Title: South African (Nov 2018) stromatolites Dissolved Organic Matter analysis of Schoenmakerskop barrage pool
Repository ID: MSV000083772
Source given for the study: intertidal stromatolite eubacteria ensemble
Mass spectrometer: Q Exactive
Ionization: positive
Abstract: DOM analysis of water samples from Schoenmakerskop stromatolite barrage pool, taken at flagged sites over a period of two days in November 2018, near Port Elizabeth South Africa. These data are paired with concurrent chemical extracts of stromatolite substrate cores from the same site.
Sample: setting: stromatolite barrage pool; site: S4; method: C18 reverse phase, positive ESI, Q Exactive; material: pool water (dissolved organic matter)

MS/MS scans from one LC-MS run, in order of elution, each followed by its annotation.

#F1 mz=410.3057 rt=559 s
410.3058   100 [C27H40NO2+ precursor]
392.2950   7 [C27H38NO+ (H2O lost)]
375.2221   1
374.2836   2 [C27H36N+ (2 H2O lost)]
259.1329   2
249.1641   14 [C19H21+]
234.1402   2 [C18H18+•]
207.1170   1 [C16H15+]
193.1012   2 [C15H13+]
181.1011   1 [C14H13+]
167.0856   4 [C13H11+]
157.1013   1 [C12H13+]
155.0856   14 [C12H11+]
145.1014   1 [C11H13+]
143.0855   1 [C11H11+]
131.0859   1 [C10H11+]
126.1278   3 [C8H16N+]
124.1121   1 [C8H14N+]
121.1011   1
119.0857   1 [C9H11+]
114.0912   1 [C6H12NO+]
109.1013   1 [C8H13+]
107.0855   1 [C8H11+]
105.0699   1 [C8H9+]
101.0599   1 [C5H9O2+]
95.0856   1 [C7H11+]
93.0697   1 [C7H9+]
81.0701   1 [C6H9+]
C27H40NO2+; most likely C27H39NO2 as [M+H]+. No structure assigned. Class: Steroids and steroid derivatives.

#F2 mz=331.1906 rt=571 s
331.1901   100 [C20H27O4+ precursor]
313.1801   52 [C20H25O3+ (H2O lost)]
313.1438   13
295.1685   19 [C20H23O2+ (2 H2O lost)]
285.1848   25 [C19H25O2+ (CH2O2 lost)]
271.1696   18 [C18H23O2+ (C2H4O2 lost)]
267.1748   16 [C19H23O+ (CH2O2 + H2O lost)]
183.1168   12 [C14H15+]
171.1169   11 [C13H15+]
161.0962   13 [C11H13O+]
159.1170   14 [C12H15+]
157.1012   16 [C12H13+]
151.0756   14
149.0962   13 [C10H13O+]
147.1174   11 [C11H15+]
145.1012   16 [C11H13+]
135.0804   14 [C9H11O+]
133.1014   17 [C10H13+]
131.0855   12 [C10H11+]
121.1013   17
119.0857   15 [C9H11+]
109.1014   12 [C8H13+]
107.0856   20 [C8H11+]
105.0700   14 [C8H9+]
95.0856   17 [C7H11+]
95.0492   17 [C6H7O+]
93.0700   13 [C7H9+]
81.0701   15 [C6H9+]
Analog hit: 3,8,12,16-tetramethyl-7,18-dioxatricyclo[13.3.0.06,8]octadeca-2,11,15-trien-17-one | CC1=CCCC2(C)OC2CCC(C)=CC2OC(=O)C(C)=C2CC1 | [M+H]+ | delta +13.9793 | +O -H2. Likely C20H26O4, observed as [M+H]+. Treat the relationship as a lead only.

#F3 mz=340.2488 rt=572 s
340.2484   20 [C19H34NO4+ precursor]
322.2390   2
305.2109   2
294.2430   15 [C18H32NO2+ (CH2O2 lost)]
287.2003   2
243.1943   2
189.1635   2
171.1169   1
161.1326   2
149.1328   1
147.1170   1
145.1011   2
137.0965   2
136.0619   40
133.1013   2
123.1169   2
121.1012   2
119.0853   2
116.0707   100 [C5H10NO2+]
113.0962   3
109.1012   3
107.0856   3
105.0701   2
95.0855   6 [C7H11+]
93.0696   2
85.0649   5 [C5H9O+]
83.0855   2
81.0702   2
C19H34NO4+; most likely C19H33NO4 as [M+H]+. No structure assigned. Class: Carboxylic acids and derivatives.

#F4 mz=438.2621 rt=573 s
420.2590   10
403.2064   9
297.2426   100 [C18H33O3+]
171.1167   8 [C13H15+]
161.0961   7 [C11H13O+]
159.1167   8 [C12H15+]
157.1012   8 [C12H13+]
149.1327   8 [C11H17+]
147.1168   10 [C11H15+]
147.0804   8 [C10H11O+]
145.1014   10 [C11H13+]
135.1168   14 [C10H15+]
133.1015   14 [C10H13+]
125.0961   6 [C8H13O+]
123.1165   6 [C9H15+]
121.1012   23
119.0855   14 [C9H11+]
109.1012   12 [C8H13+]
109.0649   7 [C7H9O+]
107.0855   16 [C8H11+]
105.0699   8 [C8H9+]
97.1012   7 [C7H13+]
97.0650   8 [C6H9O+]
95.0856   16 [C7H11+]
95.0491   7 [C6H7O+]
93.0700   10 [C7H9+]
83.0858   9 [C6H11+]
81.0702   12 [C6H9+]
Lipid: LPE 15:1 (C20H40NO7P, [M+H]+).

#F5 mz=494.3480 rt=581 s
494.3481   100 [C28H48NO6+ precursor]
459.2782   7
459.2222   10
236.1497   14 [C10H22NO5+]
205.1225   7 [C13H17O2+]
203.1073   8 [C13H15O2+]
173.1331   8 [C13H17+]
163.1118   7 [C11H15O+]
161.0960   7 [C11H13O+]
159.1166   9 [C12H15+]
157.1012   8 [C12H13+]
149.0961   11 [C10H13O+]
147.1169   9 [C11H15+]
145.1012   11 [C11H13+]
135.0806   9 [C9H11O+]
133.1012   13 [C10H13+]
125.0963   7 [C8H13O+]
123.0805   7
121.1013   13
119.0857   12 [C9H11+]
111.0804   11 [C7H11O+]
109.1013   13 [C8H13+]
109.0648   9 [C7H9O+]
107.0855   12 [C8H11+]
105.0698   8 [C8H9+]
95.0855   15 [C7H11+]
95.0493   8 [C6H7O+]
93.0699   12 [C7H9+]
Composition C28H48NO6+; not identified further.

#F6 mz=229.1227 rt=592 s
229.1225   100 [C15H17O2+ precursor]
214.0990   6 [C14H14O2+•]
211.1484   9
211.1108   22 [C15H15O+ (H2O lost)]
201.1277   15 [C14H17O+ (CO lost)]
197.1537   14
187.1114   10 [C13H15O+ (C2H2O lost)]
187.0757   7 [C12H11O2+ (C3H6 lost)]
183.1167   19 [C14H15+ (CH2O2 lost)]
173.1324   6 [C13H17+ (C2O2 lost)]
173.0951   9 [C12H13O+ (C3H4O lost)]
169.1012   7 [C13H13+ (C2H4O2 lost)]
159.1167   11 [C12H15+ (C3H2O2 lost)]
159.0810   12 [C11H11O+ (C4H6O lost)]
155.1427   15
145.1013   10 [C11H13+ (C4H4O2 lost)]
141.0909   11 [C8H13O2+ (C7H4 lost)]
137.1326   10
131.0856   7 [C10H11+ (C5H6O2 lost)]
123.1165   11
123.0804   8
119.0857   8 [C9H11+]
109.1013   21 [C8H13+]
105.0700   9 [C8H9+]
97.1012   8 [C7H13+]
95.0856   35 [C7H11+]
83.0857   10 [C6H11+]
81.0701   18 [C6H9+]
Composition C15H17O2+; not identified further.

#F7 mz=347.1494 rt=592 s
329.2110   4
329.1383   20 [C19H21O5+ (H2O lost)]
301.2130   3
301.1450   4
257.1535   3
255.1384   3
233.1173   69 [C14H17O3+]
232.1094   10 [C14H16O3+•]
205.1224   75 [C13H17O2+]
187.1117   6 [C13H15O+]
187.0754   4 [C12H11O2+]
177.1272   9 [C12H17O+]
163.0751   3
159.1170   6 [C12H15+]
149.0597   5 [C9H9O2+]
145.1013   3
135.1168   6 [C10H15+]
135.0440   49 [C8H7O2+]
121.0648   3
119.0855   4
109.1011   4 [C8H13+]
107.0854   4
107.0491   8 [C7H7O+]
105.0699   3
97.0284   100 [C5H5O2+]
95.0855   3
93.0698   3
81.0700   3
Composition C19H23O6+; not identified further.

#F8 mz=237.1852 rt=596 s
237.1832   29 [C15H25O2+ precursor]
220.1989   56
219.1748   14 [C15H23O+ (H2O lost)]
201.1636   19 [C15H21+ (2 H2O lost)]
181.1221   15 [C11H17O2+ (C4H8 lost)]
164.1364   20
163.1329   13
161.1325   22 [C12H17+ (C3H8O2 lost)]
159.1168   13 [C12H15+ (C3H10O2 lost)]
146.1257   34
145.1222   19 [C8H17O2+ (C7H8 lost)]
145.1013   12
135.1168   10 [C10H15+]
121.1011   16
109.1011   12 [C8H13+]
108.0736   11
107.0855   14 [C8H11+]
107.0702   24
105.0699   10 [C8H9+]
102.0994   24
101.0961   30 [C6H13O+]
95.0855   17 [C7H11+]
95.0492   21 [C6H7O+]
93.0699   13 [C7H9+]
90.0631   48
89.0598   100
83.0857   18 [C6H11+]
81.0700   12 [C6H9+]
C15H25O2+; most likely C15H24O2 as [M+H]+. No structure assigned.

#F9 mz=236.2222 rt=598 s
219.1954   37 [C12H27O3+ (NH3 lost)]
218.1625   16
200.1513   6
195.1013   9
192.1466   8
190.1668   12
177.0542   6
176.1512   18
167.0703   10
163.1331   22 [C8H19O3+ (C4H11N lost)]
162.1360   13
145.1219   33
134.1049   7
133.1014   6
122.1047   6
121.1013   7
120.0888   9
107.0855   6 [C8H11+]
107.0703   23 [C4H11O3+]
105.0698   9
101.0961   31 [C6H13O+]
99.0439   7
96.0889   6
95.0493   9
93.0701   7 [C7H9+]
89.0598   100
83.0857   11 [C6H11+]
81.0700   7 [C6H9+]
C12H30NO3+; most likely C12H26O3 as [M+NH4]+. No structure assigned. Class: Organooxygen compounds.
Possible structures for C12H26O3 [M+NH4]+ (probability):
- 1-[2-(2-butoxyethoxy)ethoxy]butane, CCCCOCCOCCOCCCC, p=50%
- not listed, p=50%

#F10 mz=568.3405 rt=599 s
515.2705   4
427.3060   4
184.0733   100 [C5H15NO4P+]
175.1116   4
159.1167   5 [C12H15+]
157.1014   5 [C12H13+]
149.0963   4 [C10H13O+]
147.1170   4
145.1016   5 [C11H13+]
135.0809   4 [C9H11O+]
133.1013   4 [C10H13+]
127.0388   5 [C6H7O3+]
124.9998   6 [C2H6O4P+]
123.1170   4 [C9H15+]
123.0807   5
121.1013   4
119.0855   5 [C9H11+]
109.1013   7 [C8H13+]
109.0650   6 [C7H9O+]
109.0282   6 [C6H5O2+]
107.0857   6 [C8H11+]
104.1070   13 [C5H14NO+]
99.0443   5 [C5H7O2+]
95.0855   7 [C7H11+]
95.0493   5 [C6H7O+]
93.0700   7 [C7H9+]
86.0966   15 [C5H12N+]
81.0701   7 [C6H9+]
Fragments are those of a lysophosphatidylcholine. Mass fits LPC 22:6, C30H50NO7P, as [M+H]+.

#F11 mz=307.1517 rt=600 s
307.1519   100 [C15H24NaO5+ precursor]
289.2161   8
289.1800   11
261.1462   20 [C14H22NaO3+ (CH2O2 lost)]
247.1695   6
173.1326   4 [C13H17+]
163.0754   6 [C10H11O2+]
161.1326   5 [C12H17+]
159.1170   5 [C12H15+]
149.0961   4 [C10H13O+]
147.1168   4 [C11H15+]
147.0805   5 [C10H11O+]
145.1010   6 [C11H13+]
137.0962   4 [C9H13O+]
135.0804   5 [C9H11O+]
133.1012   5 [C10H13+]
123.0804   4
121.1013   5
119.0857   6 [C9H11+]
109.1012   9 [C8H13+]
109.0648   5 [C7H9O+]
107.0855   7 [C8H11+]
105.0700   4 [C8H9+]
97.0649   7 [C6H9O+]
95.0855   10 [C7H11+]
93.0699   5 [C7H9+]
85.0649   4 [C5H9O+]
81.0700   8 [C6H9+]
C15H24NaO5+; most likely C15H24O5 as [M+Na]+. No structure assigned.

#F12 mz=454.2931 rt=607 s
437.2336   5
313.2739   100 [C19H37O3+]
282.2793   86 [C18H36NO+]
173.1324   5 [C13H17+]
171.1170   5 [C13H15+]
159.1169   5 [C12H15+]
157.1013   5 [C12H13+]
149.0963   6 [C10H13O+]
145.1011   6 [C11H13+]
135.1166   5 [C10H15+]
135.0802   6 [C9H11O+]
133.1013   7 [C10H13+]
123.1170   7 [C9H15+]
123.0807   5
121.1011   11
119.0855   6 [C9H11+]
109.1012   10 [C8H13+]
109.0647   5 [C7H9O+]
107.0854   9 [C8H11+]
105.0700   5 [C8H9+]
97.1012   5 [C7H13+]
97.0649   5 [C6H9O+]
95.0856   18 [C7H11+]
95.0493   5 [C6H7O+]
93.0700   8 [C7H9+]
85.1013   5 [C6H13+]
83.0857   9 [C6H11+]
81.0701   12 [C6H9+]
[M+H]+ of LPE 16:0, C21H44NO7P (rule-based lipid annotation).

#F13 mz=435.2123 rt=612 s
435.2096   9 [C18H37NaO8P+ precursor]
321.1440   100 [C12H27NaO6P+]
221.0552   11 [C6H15NaO5P+]
203.0442   7 [C6H13NaO4P+]
146.9818   27 [C2H5NaO4P+]
141.0885   1
133.1009   1
121.1010   1
115.0754   25 [C6H11O2+]
107.0856   1
95.0859   1
81.0701   1
C18H37NaO8P+; most likely C18H37O8P as [M+Na]+. No structure assigned.
Possible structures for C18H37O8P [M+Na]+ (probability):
- bis(2-butoxyethyl) 2-(4-oxobutoxy)ethyl phosphate, CCCCOCCOP(=O)(OCCOCCCC)OCCOCCCC=O, p=11%
- CCCCOCCOP(=O)(OCCOCCCC)OCCOC(=O)CCC (in silico), p=8%
- CCCCOCCOP(=O)(OCCOCCCC)OCCOC(=O)C(C)C (in silico), p=3%
- not listed, p=78%

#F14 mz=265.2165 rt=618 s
265.2164   42 [C17H29O2+ precursor]
247.2057   39 [C17H27O+ (H2O lost)]
233.1539   13
229.1953   100 [C17H25+ (2 H2O lost)]
209.1170   10
189.1638   41 [C14H21+ (C3H8O2 lost)]
187.1482   10 [C14H19+ (C3H10O2 lost)]
173.1326   49
159.1170   95
149.1326   9 [C11H17+]
147.1169   26 [C11H15+]
145.1012   11 [C11H13+]
141.0910   16 [C8H13O2+]
137.1324   12 [C10H17+]
135.1168   10 [C10H15+]
133.1013   18 [C10H13+]
125.0960   11 [C8H13O+]
123.0806   11
121.1013   18
119.0855   17 [C9H11+]
111.0806   9 [C7H11O+]
109.1013   15 [C8H13+]
107.0856   23 [C8H11+]
105.0701   9 [C8H9+]
95.0856   25 [C7H11+]
93.0700   10 [C7H9+]
85.0649   11 [C5H9O+]
81.0701   16 [C6H9+]
Composition C17H29O2+; not identified further.

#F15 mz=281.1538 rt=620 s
281.1536   54 [C19H21O2+ precursor]
263.1432   88 [C19H19O+ (H2O lost)]
248.1197   3
235.1482   4 [C18H19+ (CH2O2 lost)]
235.1122   5 [C17H15O+ (C2H6O lost)]
221.1898   2
221.1329   2
209.1543   3
175.0755   100 [C11H11O2+]
163.1487   2
161.1325   2
151.1122   2
139.0755   5 [C8H11O2+]
135.1169   3
133.1011   2
133.0648   3
123.1166   2
121.1013   3
119.0856   4
111.0805   2
109.1013   5 [C8H13+]
107.0857   3
105.0699   3
105.0336   7 [C7H5O+]
95.0856   7 [C7H11+]
93.0700   3
91.0542   2
81.0701   4 [C6H9+]
Composition C19H21O2+; not identified further.

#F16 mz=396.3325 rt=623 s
379.3051   36 [C20H43O6+ (NH3 lost)]
361.2361   3
355.1884   3
347.2244   3
239.1489   34 [C10H23O6+]
229.2156   7
195.1221   4 [C8H19O5+]
185.1537   3
177.1127   12 [C8H17O4+]
159.1170   4
151.0966   4
149.1327   3
147.1172   4
145.1012   5 [C11H13+]
135.0803   4
133.0859   64 [C6H13O3+]
123.0803   4
121.1013   6
119.0856   5 [C9H11+]
109.1013   6 [C8H13+]
107.0855   6 [C8H11+]
105.0699   5 [C8H9+]
95.0855   7 [C7H11+]
93.0701   4 [C7H9+]
89.0598   100 [C4H9O2+]
85.1014   24 [C6H13+]
83.0858   6 [C6H11+]
81.0701   7 [C6H9+]
C20H46NO6+; most likely C20H42O6 as [M+NH4]+. No structure assigned.
Possible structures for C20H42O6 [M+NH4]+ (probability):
- 2-[2-[2-[2-(2-decoxyethoxy)ethoxy]ethoxy]ethoxy]ethanol, CCCCCCCCCCOCCOCCOCCOCCOCCO, p=52%
- CCCCC(C)CCCCOCCOCCOCCOCCOCCO, p=6%
- CCCCCCC(C)CCOCCOCCOCCOCCOCCO, p=5%
- CC(C)CCCCCCCOCCOCCOCCOCCOCCO, p=4%
- CCCCCC(C)CCCOCCOCCOCCOCCOCCO, p=4%
- not listed, p=29%

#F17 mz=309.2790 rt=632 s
291.2682   24 [C20H35O+ (H2O lost)]
291.2323   32
273.2577   34 [C20H33+ (2 H2O lost)]
175.1481   20
165.1274   22 [C11H17O+]
163.1481   20 [C12H19+]
161.1323   33 [C12H17+]
151.1116   17 [C10H15O+]
149.1324   17 [C11H17+]
147.1171   28 [C11H15+]
139.1121   18 [C9H15O+]
137.1326   34 [C10H17+]
135.1166   34 [C10H15+]
133.1012   25 [C10H13+]
123.1167   63 [C9H15+]
121.1011   44
119.0856   29 [C9H11+]
111.1168   45 [C8H15+]
111.0804   18 [C7H11O+]
109.1013   94 [C8H13+]
107.0855   51 [C8H11+]
105.0696   20 [C8H9+]
97.1012   62 [C7H13+]
95.0856   100 [C7H11+]
93.0699   32 [C7H9+]
85.0648   19 [C5H9O+]
83.0857   81 [C6H11+]
81.0701   64 [C6H9+]
Composition C20H37O2+; not identified further.

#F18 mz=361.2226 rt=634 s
259.1540   3
185.0809   61 [C9H13O4+]
157.0132   8 [C6H5O5+]
139.0025   4
129.0182   100 [C5H5O4+]
122.9786   1
111.0077   3 [C5H3O3+]
104.9681   1
[M+H]+ of Tributyl citrate (C18H32O7); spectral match. CCCCOC(=O)CC(O)(CC(=O)OCCCC)C(=O)OCCCC. Compound class: Organic acids and derivatives > Carboxylic acids and derivatives.

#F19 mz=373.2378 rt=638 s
373.2350   100 [C23H33O4+ precursor]
356.1130   36
355.2653   14
341.2114   15
284.2682   18
281.1900   14
183.1173   15 [C14H15+]
173.1326   15 [C13H17+]
171.1170   31 [C13H15+]
165.0913   17
159.1169   22 [C12H15+]
149.1324   30 [C11H17+]
147.1168   20 [C11H15+]
145.1011   29 [C11H13+]
135.1171   18 [C10H15+]
135.0808   18 [C9H11O+]
133.1013   28 [C10H13+]
123.1168   19 [C9H15+]
121.1012   47
119.0854   32 [C9H11+]
109.1014   33 [C8H13+]
109.0647   16
107.0856   54 [C8H11+]
105.0701   21 [C8H9+]
95.0856   39 [C7H11+]
93.0699   61 [C7H9+]
91.0541   16 [C7H7+]
81.0702   42 [C6H9+]
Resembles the [M+H]+ spectrum of 7-ethenyl-1,4a,7-trimethyl-6-oxo-2,3,4,8,8a,9,10,10a-octahydrophenanthrene-1-carboxylic acid (C=CC1(C)CC2CCC3C(C)(C(=O)O)CCCC3(C)C2=CC1=O, m/z 317.2111); the precursor differs by +C3H4O. Ion C23H33O4+, neutral C23H32O4. The scaffold is a hypothesis.

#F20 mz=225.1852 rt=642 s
225.1837   100 [C14H25O2+ precursor]
207.1379   20
183.1166   13
169.1012   9
166.0981   10
165.1270   16 [C11H17O+ (C3H8O lost)]
165.0904   10
156.9751   8
149.0958   8
147.1175   11 [C11H15+ (C3H10O2 lost)]
127.0755   10 [C7H11O2+ (C7H14 lost)]
123.1167   8 [C9H15+]
123.0806   10
121.1012   11
113.9639   10
111.0803   9 [C7H11O+]
109.1013   27 [C8H13+]
109.0650   15 [C7H9O+]
107.0858   13 [C8H11+]
99.0806   8 [C6H11O+]
99.0441   17 [C5H7O2+]
97.1013   13 [C7H13+]
95.0856   32 [C7H11+]
95.0491   9 [C6H7O+]
85.0287   13 [C4H5O2+]
83.0857   11 [C6H11+]
83.0493   22 [C5H7O+]
81.0701   28 [C6H9+]
Composition C14H25O2+; not identified further.

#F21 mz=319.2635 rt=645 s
301.2167   20
287.2366   33 [C20H31O+ (CH4O lost)]
269.2262   12 [C20H29+ (CH6O2 lost)]
259.2055   14 [C18H27O+ (C3H8O lost)]
205.1587   41 [C14H21O+]
187.1481   10 [C14H19+]
177.1638   19 [C13H21+]
175.1118   12 [C12H15O+]
163.1118   40 [C11H15O+]
161.1327   13 [C12H17+]
159.1168   10 [C12H15+]
151.0964   11
147.1167   12 [C11H15+]
135.1166   14 [C10H15+]
135.0804   100 [C9H11O+]
133.1011   13 [C10H13+]
123.1167   11 [C9H15+]
123.0804   21
121.1011   22
119.0854   12 [C9H11+]
109.1012   22 [C8H13+]
109.0649   19 [C7H9O+]
107.0856   20 [C8H11+]
95.0855   37 [C7H11+]
89.0597   22
85.1013   12 [C6H13+]
83.0857   14 [C6H11+]
81.0700   22 [C6H9+]
C21H35O2+; most likely C21H34O2 as [M+H]+. No structure assigned.
Possible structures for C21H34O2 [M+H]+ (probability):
- C=CC(C)(CCC1(C)C(C)CCC2(C)C(C)=CC(=O)CC21)OC (in silico), p=13%
- COCC=C(C)CCC1(C)C2=CCCC(C)(C=O)C2CCC1C, p=11%
- not listed, p=76%

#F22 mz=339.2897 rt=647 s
339.2893   12 [C21H39O3+ precursor]
321.2790   100 [C21H37O2+ (H2O lost)]
303.2679   18 [C21H35O+ (2 H2O lost)]
285.2570   9
191.1794   17
179.1429   14 [C12H19O+]
163.1482   17 [C12H19+]
161.1327   9 [C12H17+]
151.1482   50 [C11H19+]
151.1120   11 [C10H15O+]
149.1326   29 [C11H17+]
139.1120   15 [C9H15O+]
137.1326   22 [C10H17+]
137.0961   31 [C9H13O+]
135.1168   21 [C10H15+]
123.1167   43 [C9H15+]
121.1012   31
119.0855   10 [C9H11+]
113.0598   9
111.1169   12 [C8H15+]
111.0805   20 [C7H11O+]
109.1012   97 [C8H13+]
107.0856   22 [C8H11+]
97.1012   19 [C7H13+]
95.0855   55 [C7H11+]
93.0699   9 [C7H9+]
83.0856   21 [C6H11+]
81.0700   24 [C6H9+]
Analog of FA 18:2; mass difference +58.0419, +C3H6O. So [M+H]+ of C21H38O3. The formula is firmer than the structure.
